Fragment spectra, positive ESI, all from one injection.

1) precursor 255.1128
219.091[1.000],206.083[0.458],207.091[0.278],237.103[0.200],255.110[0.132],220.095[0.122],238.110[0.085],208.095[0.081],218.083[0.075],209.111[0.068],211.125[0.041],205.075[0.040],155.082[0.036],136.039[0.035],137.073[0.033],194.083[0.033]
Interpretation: Main product ions: 237.103 C15H13N2O+, 219.091 C15H11N2+, 207.091 C14H11N2+. Ion C15H15N2O2+, likely [M+H]+ of C15H14N2O2; structure open. Confidence 0.96. Elutes at 150 s.
Chance of each structure for C15H14N2O2 [M+H]+: 0.14 3-benzo[g]quinoxalin-3-ylpropane-1,2-diol, OCC(O)Cc1cnc2cc3ccccc3cc2n1; 0.08 OCCc1cccc2nc3c(CO)cccc3nc12 (in silico); 0.03 CC(O)c1cccc2nc3c(CO)cccc3nc12 (in silico); 0.75 none of these

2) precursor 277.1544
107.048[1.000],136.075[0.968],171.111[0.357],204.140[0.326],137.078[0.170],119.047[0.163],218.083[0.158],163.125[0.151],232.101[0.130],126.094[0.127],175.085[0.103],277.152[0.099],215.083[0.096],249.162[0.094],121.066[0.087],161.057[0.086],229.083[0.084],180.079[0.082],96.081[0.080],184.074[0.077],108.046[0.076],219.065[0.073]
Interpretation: Ion C15H21N2O3+, likely [M+H]+ of C15H20N2O3; structure open. Class: Carboxylic acids and derivatives. Confidence 0.95. Elutes at 158 s.
Chance of each structure for C15H20N2O3 [M+H]+: 0.14 Cyclo(Tyr-Leu), CC(C)CC1NC(=O)C(Cc2ccc(O)cc2)NC1=O; 0.10 CCC(C)C1NC(=O)C(Cc2ccc(O)cc2)NC1=O; 0.76 none of these

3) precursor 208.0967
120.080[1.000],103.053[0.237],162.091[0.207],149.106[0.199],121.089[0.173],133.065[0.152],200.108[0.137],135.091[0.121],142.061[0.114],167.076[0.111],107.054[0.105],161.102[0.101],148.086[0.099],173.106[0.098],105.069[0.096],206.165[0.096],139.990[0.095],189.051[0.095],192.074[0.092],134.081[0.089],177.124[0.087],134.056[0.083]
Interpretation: Ion C11H14NO3+, likely [M+H]+ of C11H13NO3; structure open. Confidence 0.91. Elutes at 173 s.
Chance of each structure for C11H13NO3 [M+H]+: 0.25 N-acetylphenylalanine, CC(=O)NC(Cc1ccccc1)C(=O)O; 0.75 none of these

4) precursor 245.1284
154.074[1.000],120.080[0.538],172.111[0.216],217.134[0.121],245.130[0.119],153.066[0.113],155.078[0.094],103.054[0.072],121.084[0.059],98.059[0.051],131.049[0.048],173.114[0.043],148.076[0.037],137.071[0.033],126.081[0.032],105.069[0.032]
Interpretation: Fragments: 217.134 C13H17N2O+, 172.111 C12H14N+, 153.066 C7H9N2O2+, 120.080 C8H10N+. Ion formula C14H17N2O2+; adduct and structure open. Confidence 1.00. Elutes at 177 s.

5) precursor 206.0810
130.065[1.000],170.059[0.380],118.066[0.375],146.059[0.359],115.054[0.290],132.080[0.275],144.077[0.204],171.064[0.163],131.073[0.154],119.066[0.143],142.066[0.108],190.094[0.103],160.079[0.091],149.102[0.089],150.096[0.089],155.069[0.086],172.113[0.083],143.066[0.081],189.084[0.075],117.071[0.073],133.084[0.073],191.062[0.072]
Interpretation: Neutral losses: H4O2 (two waters) to 170.059. Diagnostic: 130.065 indolylmethyl (quinolinium). C11H11NO3, [M+H]+: Indolelactic acid or an isomer (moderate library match). C(c1c[nH]c2ccccc12)C(O)C(=O)O. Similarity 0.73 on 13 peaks. Elutes at 177 s.

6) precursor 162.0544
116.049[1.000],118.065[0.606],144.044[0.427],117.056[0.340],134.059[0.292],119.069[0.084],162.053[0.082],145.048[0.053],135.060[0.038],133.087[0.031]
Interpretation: Peaks explained: 144.044 C9H6NO+, 118.065 C8H8N+, 116.049 C8H6N+. Neutral formula C9H7NO2 ([M+H]+); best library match Indole-3-carboxylic acid, SMILES O=C(O)c1c[nH]c2ccccc12. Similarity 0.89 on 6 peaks. Elutes at 184 s.

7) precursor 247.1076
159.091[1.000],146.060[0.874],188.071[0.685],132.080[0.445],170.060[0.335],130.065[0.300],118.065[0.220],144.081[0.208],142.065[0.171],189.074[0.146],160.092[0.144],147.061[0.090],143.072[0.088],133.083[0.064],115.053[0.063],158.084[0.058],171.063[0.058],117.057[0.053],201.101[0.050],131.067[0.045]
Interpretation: [M+H]+, C13H14N2O3, CC(=O)NC(Cc1c[nH]c2ccccc12)C(=O)O, N-Acetyltryptophan [level 2]. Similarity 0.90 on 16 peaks. Elutes at 185 s.

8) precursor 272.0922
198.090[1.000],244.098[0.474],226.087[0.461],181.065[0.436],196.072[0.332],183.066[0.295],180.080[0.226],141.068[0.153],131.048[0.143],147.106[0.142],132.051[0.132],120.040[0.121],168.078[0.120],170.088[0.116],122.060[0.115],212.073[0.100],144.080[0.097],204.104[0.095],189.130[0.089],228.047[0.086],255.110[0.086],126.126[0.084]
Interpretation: Ion C15H14NO4+, likely [M+H]+ of C15H13NO4; structure open. Confidence 0.80. Elutes at 203 s.

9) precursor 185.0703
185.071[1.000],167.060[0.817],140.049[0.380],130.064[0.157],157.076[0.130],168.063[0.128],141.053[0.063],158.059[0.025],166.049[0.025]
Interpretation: Ion C11H9N2O+, likely [M+H]+ of C11H8N2O; structure open. Confidence 0.98. Elutes at 216 s.

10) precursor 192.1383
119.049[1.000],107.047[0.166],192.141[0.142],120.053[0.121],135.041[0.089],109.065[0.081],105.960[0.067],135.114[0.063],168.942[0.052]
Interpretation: Ion formula C12H18NO+; adduct and structure open. Confidence 1.00. Elutes at 266 s.

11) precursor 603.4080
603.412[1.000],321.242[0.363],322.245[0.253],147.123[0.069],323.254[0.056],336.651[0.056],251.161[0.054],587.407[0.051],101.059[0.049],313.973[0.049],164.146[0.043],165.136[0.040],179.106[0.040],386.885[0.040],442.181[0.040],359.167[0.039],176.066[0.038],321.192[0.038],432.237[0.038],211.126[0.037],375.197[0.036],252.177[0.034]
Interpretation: Unassigned. Elutes at 424 s.

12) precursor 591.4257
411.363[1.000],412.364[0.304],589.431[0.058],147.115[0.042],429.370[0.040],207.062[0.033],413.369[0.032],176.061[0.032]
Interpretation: Assigned ions: 429.370 C29H49O2+, 411.363 C29H47O+, 147.115 C11H15+. Ion C35H59O7+, likely [M+H]+ of C35H58O7; structure open. Confidence 0.90. Elutes at 440 s.
Chance of each structure for C35H58O7 [M+H]+: 0.47 CCC(CCC(C)C1CCC2C3C(=O)C=C4CC(OC5OC(CO)C(O)C(O)C5O)CCC4(C)C3CCC12C)C(C)C; 0.53 none of these

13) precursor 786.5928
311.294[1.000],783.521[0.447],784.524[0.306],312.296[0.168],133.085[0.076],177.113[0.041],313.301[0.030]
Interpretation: Fragments: 311.294 C20H39O2+, 133.085 C6H13O3+. Ion C40H84NO13+, likely [M+NH4]+ of C40H80O13; structure open. Confidence 0.93. Elutes at 488 s.
Chance of each structure for C40H80O13 [M+NH4]+: 0.44 CCCCCCCCCCCCCCCCCC(=O)OCCOCCOCCOCCOCCOCCOCCOCCOCCOCCOCCO; 0.56 none of these

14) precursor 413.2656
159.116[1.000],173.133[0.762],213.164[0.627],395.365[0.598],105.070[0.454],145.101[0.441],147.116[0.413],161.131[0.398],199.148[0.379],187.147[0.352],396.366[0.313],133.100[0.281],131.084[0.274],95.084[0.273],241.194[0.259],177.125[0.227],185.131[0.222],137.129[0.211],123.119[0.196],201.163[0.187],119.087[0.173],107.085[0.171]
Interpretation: Ion C24H38NaO4+, likely [M+Na]+ of C24H38O4; structure open. Confidence 0.92. Elutes at 506 s.

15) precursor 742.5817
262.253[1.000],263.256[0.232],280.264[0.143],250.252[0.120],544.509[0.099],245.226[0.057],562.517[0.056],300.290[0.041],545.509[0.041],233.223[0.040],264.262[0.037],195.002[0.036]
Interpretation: Peaks explained: 544.509 C36H66NO2+, 280.264 C18H34NO+, 262.253 C18H32N+, 250.252 C17H32N+. Ion C42H80NO9+, likely [M+H]+ of C42H79NO9; structure open. Confidence 0.99. Elutes at 543 s.

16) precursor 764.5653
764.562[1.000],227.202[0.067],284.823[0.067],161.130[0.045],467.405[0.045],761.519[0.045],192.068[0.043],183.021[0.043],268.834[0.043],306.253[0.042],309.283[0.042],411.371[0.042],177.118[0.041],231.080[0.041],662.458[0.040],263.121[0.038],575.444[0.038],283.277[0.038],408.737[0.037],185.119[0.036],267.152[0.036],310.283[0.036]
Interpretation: [M+Na]+ of HexCer 36:2;O3, C42H79NO9. This ion alone may not settle the call. Confidence 0.92. Elutes at 543 s.

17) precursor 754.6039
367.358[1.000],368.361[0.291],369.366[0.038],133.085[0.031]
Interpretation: Ion C40H84NO11+, likely [M+NH4]+ of C40H80O11; structure open. Confidence 0.96. Elutes at 547 s.
Chance of each structure for C40H80O11 [M+NH4]+: 0.20 CCCCCCCCCCCCCCCCCCCCCC(=O)OCCOCCOCCOCCOCCOCCOCCOCCOCCO (in silico); 0.80 none of these

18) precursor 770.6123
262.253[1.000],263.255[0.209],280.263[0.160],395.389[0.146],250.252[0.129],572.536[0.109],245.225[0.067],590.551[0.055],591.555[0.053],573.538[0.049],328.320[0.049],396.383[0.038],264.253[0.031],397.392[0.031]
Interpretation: [M+H]+ of HexCer 38:2;O3, C44H83NO9. Confidence 0.96. Elutes at 578 s.

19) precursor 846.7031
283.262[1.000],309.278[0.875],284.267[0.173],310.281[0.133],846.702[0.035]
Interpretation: Fragment formulas: 309.278 C20H37O2+, 283.262 C18H35O2+. Ion C48H96NO10+, likely [M+NH4]+ of C48H92O10; structure open. Confidence 0.90. Elutes at 676 s.
Chance of each structure for C48H92O10 [M+NH4]+: 0.22 CCCCCCCCC=CCCCCCCCC(=O)OCCOCCOCCOCCOCCOCCOCCOC(=O)CCCCCCCCCCCCCCC (in silico); 0.78 none of these

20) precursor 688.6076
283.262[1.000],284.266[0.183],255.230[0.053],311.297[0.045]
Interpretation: Ion C40H82NO7+, likely [M+NH4]+ of C40H78O7; structure open. Confidence 0.94. Elutes at 694 s.
Chance of each structure for C40H78O7 [M+NH4]+: 0.45 CCCCCCCCCCCCCCCC(=O)OCCOCCOCCOCCOC(=O)CCCCCCCCCCCCCCC; 0.07 CCCCCCCCCCCCCCCCCC(=O)OCCOCCOCCOCCOC(=O)CCCCCCCCCCCCC (in silico); 0.48 none of these

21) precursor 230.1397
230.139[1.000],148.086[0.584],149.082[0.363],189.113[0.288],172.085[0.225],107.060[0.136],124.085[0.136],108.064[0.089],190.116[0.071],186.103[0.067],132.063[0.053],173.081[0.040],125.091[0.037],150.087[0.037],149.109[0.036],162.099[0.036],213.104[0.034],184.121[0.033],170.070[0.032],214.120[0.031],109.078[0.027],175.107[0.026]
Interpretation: Ion formula C12H16N5+; adduct and structure open. Confidence 1.00. Elutes at 736 s.

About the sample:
Source: Actinomycetes
Study design: Actinomycete strains were extracted with different solvents and profiled by LC-MS/MS to mine peptides and other novel compounds. The design compares extracts of several strains and extraction fractions.
Dataset: T ISH SEVEN STRAIN MODELLING
Repository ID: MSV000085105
